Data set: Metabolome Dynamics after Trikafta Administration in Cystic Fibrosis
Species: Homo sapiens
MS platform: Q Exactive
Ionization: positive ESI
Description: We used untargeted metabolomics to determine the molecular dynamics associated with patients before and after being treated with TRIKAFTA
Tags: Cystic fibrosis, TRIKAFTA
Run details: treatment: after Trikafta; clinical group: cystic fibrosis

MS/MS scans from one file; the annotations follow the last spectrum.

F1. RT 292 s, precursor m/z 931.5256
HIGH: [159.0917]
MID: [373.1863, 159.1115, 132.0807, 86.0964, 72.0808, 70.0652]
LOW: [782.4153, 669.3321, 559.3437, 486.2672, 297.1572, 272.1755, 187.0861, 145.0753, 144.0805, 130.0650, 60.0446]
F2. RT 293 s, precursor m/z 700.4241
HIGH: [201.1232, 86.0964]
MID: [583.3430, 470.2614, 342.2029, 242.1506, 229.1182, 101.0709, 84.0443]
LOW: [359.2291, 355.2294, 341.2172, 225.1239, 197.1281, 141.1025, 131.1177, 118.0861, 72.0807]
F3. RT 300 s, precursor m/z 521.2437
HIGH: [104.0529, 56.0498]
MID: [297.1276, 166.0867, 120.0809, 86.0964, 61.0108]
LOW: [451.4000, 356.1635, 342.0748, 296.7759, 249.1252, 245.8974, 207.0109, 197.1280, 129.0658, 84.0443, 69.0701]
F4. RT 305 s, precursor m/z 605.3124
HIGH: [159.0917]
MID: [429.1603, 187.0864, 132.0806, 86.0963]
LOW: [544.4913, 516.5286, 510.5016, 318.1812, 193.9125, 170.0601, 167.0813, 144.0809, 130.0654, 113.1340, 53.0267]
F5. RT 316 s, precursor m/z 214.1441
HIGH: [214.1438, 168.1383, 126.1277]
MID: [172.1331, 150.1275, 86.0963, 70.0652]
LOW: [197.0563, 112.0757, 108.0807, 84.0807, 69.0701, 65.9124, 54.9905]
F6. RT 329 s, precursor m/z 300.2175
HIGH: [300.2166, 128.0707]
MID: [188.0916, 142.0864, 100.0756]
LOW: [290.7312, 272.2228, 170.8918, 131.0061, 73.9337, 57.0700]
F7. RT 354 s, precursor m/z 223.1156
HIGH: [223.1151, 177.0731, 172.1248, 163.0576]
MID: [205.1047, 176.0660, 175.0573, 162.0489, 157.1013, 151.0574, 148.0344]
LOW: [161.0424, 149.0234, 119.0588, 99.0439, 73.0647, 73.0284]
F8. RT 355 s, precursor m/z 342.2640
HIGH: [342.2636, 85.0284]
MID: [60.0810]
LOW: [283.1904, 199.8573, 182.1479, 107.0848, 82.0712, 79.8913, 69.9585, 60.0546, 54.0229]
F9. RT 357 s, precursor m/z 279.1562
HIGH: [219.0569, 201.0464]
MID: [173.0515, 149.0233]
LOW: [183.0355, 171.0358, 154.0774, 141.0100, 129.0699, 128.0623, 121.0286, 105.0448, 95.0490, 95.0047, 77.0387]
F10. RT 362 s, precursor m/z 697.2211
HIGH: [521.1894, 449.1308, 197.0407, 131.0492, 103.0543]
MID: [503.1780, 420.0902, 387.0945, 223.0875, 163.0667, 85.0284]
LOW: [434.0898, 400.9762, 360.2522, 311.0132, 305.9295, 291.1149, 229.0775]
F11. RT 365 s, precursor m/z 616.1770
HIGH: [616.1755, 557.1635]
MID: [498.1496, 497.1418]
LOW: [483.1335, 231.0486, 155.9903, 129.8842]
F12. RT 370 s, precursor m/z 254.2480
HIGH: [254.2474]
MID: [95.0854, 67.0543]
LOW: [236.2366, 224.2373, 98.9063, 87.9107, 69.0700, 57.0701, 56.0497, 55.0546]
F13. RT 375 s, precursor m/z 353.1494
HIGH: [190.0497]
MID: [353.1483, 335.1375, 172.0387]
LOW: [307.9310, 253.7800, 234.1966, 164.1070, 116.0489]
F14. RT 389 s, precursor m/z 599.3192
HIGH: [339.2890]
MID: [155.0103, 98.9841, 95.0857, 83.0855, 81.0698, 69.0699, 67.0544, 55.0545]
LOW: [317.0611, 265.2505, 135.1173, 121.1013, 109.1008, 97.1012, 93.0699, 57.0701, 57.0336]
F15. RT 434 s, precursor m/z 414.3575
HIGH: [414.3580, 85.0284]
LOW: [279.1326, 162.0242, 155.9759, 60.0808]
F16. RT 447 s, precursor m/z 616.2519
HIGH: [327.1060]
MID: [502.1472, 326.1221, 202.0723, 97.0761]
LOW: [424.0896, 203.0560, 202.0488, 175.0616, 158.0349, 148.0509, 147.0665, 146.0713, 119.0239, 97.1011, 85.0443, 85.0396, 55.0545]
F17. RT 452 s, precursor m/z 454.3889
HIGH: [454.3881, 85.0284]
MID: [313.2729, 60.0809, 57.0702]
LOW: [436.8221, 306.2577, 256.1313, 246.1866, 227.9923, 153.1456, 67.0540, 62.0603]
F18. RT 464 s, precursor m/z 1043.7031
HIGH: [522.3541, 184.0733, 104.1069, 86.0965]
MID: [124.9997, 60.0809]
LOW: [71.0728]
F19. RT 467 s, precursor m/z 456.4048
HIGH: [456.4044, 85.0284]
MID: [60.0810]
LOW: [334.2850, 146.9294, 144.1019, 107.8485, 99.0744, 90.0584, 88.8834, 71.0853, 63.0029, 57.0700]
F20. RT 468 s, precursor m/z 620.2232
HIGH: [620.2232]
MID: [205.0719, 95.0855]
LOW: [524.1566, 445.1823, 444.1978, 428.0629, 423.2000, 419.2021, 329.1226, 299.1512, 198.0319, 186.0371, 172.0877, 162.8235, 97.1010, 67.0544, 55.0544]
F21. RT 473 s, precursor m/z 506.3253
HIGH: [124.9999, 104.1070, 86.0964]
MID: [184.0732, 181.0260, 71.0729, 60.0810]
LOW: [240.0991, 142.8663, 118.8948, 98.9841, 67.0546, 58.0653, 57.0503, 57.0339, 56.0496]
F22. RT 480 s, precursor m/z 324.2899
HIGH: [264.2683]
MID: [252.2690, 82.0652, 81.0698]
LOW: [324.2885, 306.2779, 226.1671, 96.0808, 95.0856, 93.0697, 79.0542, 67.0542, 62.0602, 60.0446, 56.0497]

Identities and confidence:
F1 (931.5256): C44H71N10O12+; most likely C44H70N10O12 as [M+H]+. No structure assigned.
Peak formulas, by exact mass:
- 60.0446 = C2H6NO+
- 70.0652 = C4H8N+
- 72.0808 = C4H10N+
- 86.0964 = C5H12N+
- 130.0650 = C9H8N+
- 132.0807 = C9H10N+
- 159.0917 = C10H11N2+
- 187.0861 = C11H11N2O+
- 272.1755 = C16H22N3O+
F2 (700.4241): C32H58N7O10+; most likely C32H57N7O10 as [M+H]+. No structure assigned.
Peak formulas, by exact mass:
- 72.0807 = C4H10N+
- 84.0443 = C4H6NO+
- 86.0964 = C5H12N+
- 101.0709 = C4H9N2O+
- 118.0861 = C5H12NO2+
- 131.1177 = C6H15N2O+
- 141.1025 = C7H13N2O+
- 197.1281 = C10H17N2O2+
- 201.1232 = C9H17N2O3+
- 225.1239 = C11H17N2O3+
- 229.1182 = C10H17N2O4+
- 242.1506 = C11H20N3O3+
- 355.2294 = C12H31N6O6+
- 359.2291 = C16H31N4O5+
- 470.2614 = C21H36N5O7+
- 583.3430 = C27H47N6O8+
F3 (521.2437): C25H37N4O6S+; most likely C25H36N4O6S as [M+H]+. No structure assigned. Class: Polypeptides.
Peak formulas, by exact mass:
- 56.0498 = C3H6N+
- 61.0108 = C2H5S+
- 84.0443 = C4H6NO+
- 86.0964 = C5H12N+
- 104.0529 = C4H10NS+
- 120.0809 = C8H10N+
- 129.0658 = C5H9N2O2+
- 166.0867 = C9H12NO2+
- 197.1280 = C10H17N2O2+
F4 (605.3124): C29H45N6O6S+; most likely C29H44N6O6S as [M+H]+. No structure assigned.
Peak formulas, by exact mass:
- 86.0963 = C5H12N+
- 130.0654 = C9H8N+
- 132.0806 = C9H10N+
- 144.0809 = C10H10N+
- 159.0917 = C10H11N2+
- 167.0813 = C8H11N2O2+
- 187.0864 = C11H11N2O+
- 318.1812 = C17H24N3O3+
F5 (214.1441): C11H20NO3+; most likely C11H19NO3 as [M+H]+. No structure assigned. Estimated probability 0.97.
Candidates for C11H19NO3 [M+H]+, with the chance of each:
- 0.30 4-methyl-2-[[(Z)-4-oxopent-2-en-2-yl]amino]pentanoic acid, CC(=O)C=C(C)NC(CC(C)C)C(=O)O
- 0.03 CCC(C)C(NC(C)=CC(C)=O)C(=O)O (in silico)
- 0.67 not listed
Peak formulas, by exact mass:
- 69.0701 = C5H9+
- 70.0652 = C4H8N+
- 84.0807 = C5H10N+
- 86.0963 = C5H12N+
- 108.0807 = C7H10N+
- 112.0757 = C6H10NO+
- 126.1277 = C8H16N+
- 150.1275 = C10H16N+
- 168.1383 = C10H18NO+
- 172.1331 = C9H18NO2+
- 214.1438 = C11H20NO3+ precursor
F6 (300.2175): C16H30NO4+; most likely C16H29NO4 as [M+H]+. No structure assigned.
Candidates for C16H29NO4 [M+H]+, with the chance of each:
- 0.22 4-(2-ethylhexoxy)-4-oxo-2-pyrrolidin-1-ylbutanoic acid, CCCCC(CC)COC(=O)CC(C(=O)O)N1CCCC1
- 0.08 CCCCC(CC)COC(=O)CCN1CCCC1C(=O)O (in silico)
- 0.70 not listed
Peak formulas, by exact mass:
- 57.0700 = C4H9+
- 100.0756 = C5H10NO+
- 128.0707 = C6H10NO2+
- 142.0864 = C7H12NO2+
- 188.0916 = C8H14NO4+
- 272.2228 = C15H30NO3+
- 300.2166 = C16H30NO4+ precursor
F7 (223.1156): C13H19OS+; most likely C13H18OS as [M+H]+. No structure assigned. Class: Thiophenols. Estimated probability 0.92.
Peak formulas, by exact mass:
- 73.0647 = C4H9O+
- 148.0344 = C9H8S+•
- 151.0574 = C9H11S+
- 157.1013 = C12H13+
- 161.0424 = C10H9S+
- 162.0489 = C10H10S+•
- 163.0576 = C10H11S+
- 172.1248 = C13H16+•
- 175.0573 = C11H11S+
- 176.0660 = C11H12S+•
- 177.0731 = C11H13S+
- 205.1047 = C13H17S+
- 223.1151 = C13H19OS+ precursor
F8 (342.2640): Lipid: CAR 12:1 (C19H35NO4, [M+H]+).
Peak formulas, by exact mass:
- 60.0810 = C3H10N+
- 85.0284 = C4H5O2+
- 283.1904 = C16H27O4+
- 342.2636 = C19H36NO4+ precursor
F9 (279.1562): Unknown.
F10 (697.2211): C32H36F3N2O12+; most likely C32H35F3N2O12 as [M+H]+. No structure assigned. Estimated probability 0.93.
Candidates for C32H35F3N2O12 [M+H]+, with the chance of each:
- 0.07 CC(C)(CO)c1cc2cc(NC(=O)C3(c4ccc5c(c4)OC(F)(F)O5)CC3)c(F)cc2n1CC(O)COC1OC(C(=O)O)C(O)C(O)C1O (in silico)
- 0.07 CC(C)(COC1OC(C(=O)O)C(O)C(O)C1O)c1cc2cc(NC(=O)C3(c4ccc5c(c4)OC(F)(F)O5)CC3)c(F)cc2n1CC(O)CO (in silico)
- 0.86 not listed
Peak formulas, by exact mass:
- 85.0284 = C4H5O2+
- 103.0543 = C8H7+
- 131.0492 = C9H7O+
- 163.0667 = C9H8FN2+
- 449.1308 = C22H20F3N2O5+
- 521.1894 = C26H28F3N2O6+
F11 (616.1770): Unassigned.
F12 (254.2480): Composition C16H32NO+; not identified further.
Peak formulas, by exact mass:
- 55.0546 = C4H7+
- 56.0497 = C3H6N+
- 57.0701 = C4H9+
- 67.0543 = C5H7+
- 69.0700 = C5H9+
- 95.0854 = C7H11+
- 224.2373 = C15H30N+
- 236.2366 = C16H30N+
- 254.2474 = C16H32NO+ precursor
F13 (353.1494): Best ion formula, uncertain: C20H21N2O4+. Estimated probability 0.53.
Peak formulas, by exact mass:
- 116.0489 = C8H6N+
- 164.1070 = C10H14NO+
- 172.0387 = C10H6NO2+
- 190.0497 = C10H8NO3+
- 353.1483 = C20H21N2O4+ precursor
F14 (599.3192): [M+H]+ of LPI 18:1, C27H51O12P.
Peak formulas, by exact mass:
- 55.0545 = C4H7+
- 57.0336 = C3H5O+
- 57.0701 = C4H9+
- 67.0544 = C5H7+
- 69.0699 = C5H9+
- 81.0698 = C6H9+
- 83.0855 = C6H11+
- 93.0699 = C7H9+
- 95.0857 = C7H11+
- 97.1012 = C7H13+
- 98.9841 = H4O4P+
- 109.1008 = C8H13+
- 121.1013 = C9H13+
- 135.1173 = C10H15+
- 155.0103 = C3H8O5P+
- 339.2890 = C21H39O3+
F15 (414.3575): Composition C24H48NO4+; not identified further. Class: Fatty Acyls. Estimated probability 0.99.
Peak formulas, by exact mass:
- 60.0808 = C3H10N+
- 85.0284 = C4H5O2+
- 414.3580 = C24H48NO4+ precursor
F16 (616.2519): Unassigned.
F17 (454.3889): Composition C27H52NO4+; not identified further. Class: Fatty Acyls.
Peak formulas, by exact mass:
- 57.0702 = C4H9+
- 60.0809 = C3H10N+
- 62.0603 = C2H8NO+
- 67.0540 = C5H7+
- 85.0284 = C4H5O2+
- 313.2729 = C19H37O3+
- 454.3881 = C27H52NO4+ precursor
F18 (1043.7031): Composition C52H105N2O14P2+; not identified further.
Peak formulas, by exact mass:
- 60.0809 = C3H10N+
- 86.0965 = C5H12N+
- 104.1069 = C5H14NO+
- 124.9997 = C2H6O4P+
- 184.0733 = C5H15NO4P+
F19 (456.4048): Composition C27H54NO4+; not identified further. Class: Fatty Acyls. Estimated probability 1.00.
Peak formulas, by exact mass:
- 57.0700 = C4H9+
- 60.0810 = C3H10N+
- 85.0284 = C4H5O2+
- 144.1019 = C7H14NO2+
- 456.4044 = C27H54NO4+ precursor
F20 (620.2232): C26H34F3N7O4S, seen as [M+Na]+. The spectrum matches Elexacaftor, Cc1nn(C)cc1S(=O)(=O)NC(=O)c1ccc(-n2ccc(OCC(C)(C)C(F)(F)F)n2)nc1N1CC(C)CC1(C)C (MSI level 2).
Peak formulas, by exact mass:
- 67.0544 = C5H7+
- 95.0855 = C7H11+
- 205.0719 = C9H9N4O2+
- 428.0629 = C16H13F3N5O4S+
- 620.2232 = C26H34F3N7NaO4S+ precursor
F21 (506.3253): [M+H]+ of LPC 17:2, C25H48NO7P (rule-based lipid annotation).
Peak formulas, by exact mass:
- 60.0810 = C3H10N+
- 86.0964 = C5H12N+
- 98.9841 = H4O4P+
- 104.1070 = C5H14NO+
- 124.9999 = C2H6O4P+
- 181.0260 = C5H10O5P+
- 184.0732 = C5H15NO4P+
- 240.0991 = C8H19NO5P+
F22 (324.2899): Composition C20H38NO2+; not identified further. Class: Sphingolipids. Estimated probability 1.00.
Peak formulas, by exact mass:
- 56.0497 = C3H6N+
- 60.0446 = C2H6NO+
- 62.0602 = C2H8NO+
- 67.0542 = C5H7+
- 79.0542 = C6H7+
- 81.0698 = C6H9+
- 82.0652 = C5H8N+
- 93.0697 = C7H9+
- 96.0808 = C6H10N+
- 252.2690 = C17H34N+
- 264.2683 = C18H34N+
- 324.2885 = C20H38NO2+ precursor
